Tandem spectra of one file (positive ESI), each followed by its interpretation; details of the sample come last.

{"Id": "F1", "SelectedIonMz": 441.1452, "Charge": "1+", "mass_to_charge": [85.0280, 92.0493, 94.0640, 97.0284, 108.0441, 121.0519, 122.0610, 124.0870, 125.0904, 127.0391, 134.0611, 136.0765, 145.0502, 156.0121, 186.0342, 204.0450, 205.0468, 236.0923, 238.1082, 254.1036, 255.1082, 270.0980, 279.0922, 318.0657, 321.1036, 441.1449], "intensity": [53, 101, 59, 45, 472, 88, 123, 572, 48, 65, 64, 42, 110, 292, 181, 980, 86, 53, 70, 489, 75, 65, 75, 247, 116, 999], "assignment": ["C4H5O2+", "C6H6N+", "", "C5H5O2+", "C6H6NO+", "C5H5N4+", "C7H8NO+", "C6H10N3+", "", "C6H7O3+", "C8H8NO+", "C8H10NO+", "", "C6H6NO2S+", "", "", "", "C12H14NO4+", "C12H16NO4+", "C12H16NO5+ (C6H9N3O2S lost)", "", "C12H16NO6+ (C6H9N3OS lost)", "C12H15N4O2S+ (C6H10O5 lost)", "C12H16NO7S+ (C6H9N3 lost)", "", "C18H25N4O7S+ (precursor)"]}
Result: Composition C18H25N4O7S+; not identified further. Class: Benzene and substituted derivatives. (p = 0.99). Observed at 64 s.

{"Id": "F2", "SelectedIonMz": 355.1030, "Charge": "1+", "mass_to_charge": [135.0437, 139.0391, 139.0753, 145.0283, 163.0400, 164.0430], "intensity": [148, 44, 71, 128, 999, 106], "assignment": ["C8H7O2+", "", "", "C9H5O2+", "C9H7O3+ (C7H12O6 lost)", ""]}
Result: Neutral formula C16H18O9 ([M+H]+); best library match Chlorogenic Acid, SMILES O=C(C=Cc1ccc(O)c(O)c1)OC1CC(O)(C(=O)O)CC(O)C1O. The isomer Cryptochlorogenic acid (O=C(C=Cc1ccc(O)c(O)c1)OC1C(O)CC(O)(C(=O)O)CC1O) fits about as well. Belongs to Organic oxygen compounds > Organooxygen compounds. Observed at 29 s.

{"Id": "F3", "SelectedIonMz": 188.0387, "Charge": "1+", "mass_to_charge": [69.9851, 85.0107, 97.0092, 111.0128, 112.0204, 113.0271, 116.9646, 128.0502, 140.0161, 152.0168, 157.0202, 158.0270, 170.0278, 171.0312, 188.0388], "intensity": [35, 76, 44, 78, 142, 43, 35, 40, 106, 106, 104, 122, 708, 83, 999], "assignment": ["", "C4H5S+ (C3H5NO3 lost)", "", "", "", "", "C3HO3S+ (C4H9N lost)", "", "C6H6NOS+ (CH4O2 lost)", "C7H6NOS+ (2 H2O lost)", "C6H7NO2S+•", "C6H8NO2S+ (CH2O lost)", "C7H8NO2S+ (H2O lost)", "", "C7H10NO3S+ (precursor)"]}
Result: Ion C7H10NO3S+, likely [M+H]+ of C7H9NO3S; structure open. (p = 0.99). Observed at 33 s.
Candidates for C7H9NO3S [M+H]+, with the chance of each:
  5-(2-hydroxyethyl)-4-methyl-1,3-thiazole-2-carboxylic acid, Cc1nc(C(=O)O)sc1CCO (18%)
  Nc1sc(CCO)cc1C(=O)O (in silico) (3%)
  something else (79%)

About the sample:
Source given for the study: food metagenome
Instrument: maXis
Run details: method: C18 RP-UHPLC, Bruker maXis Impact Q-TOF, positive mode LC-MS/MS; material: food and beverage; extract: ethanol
Study: Global Foodomics dataset 3500
Tags: food
MassIVE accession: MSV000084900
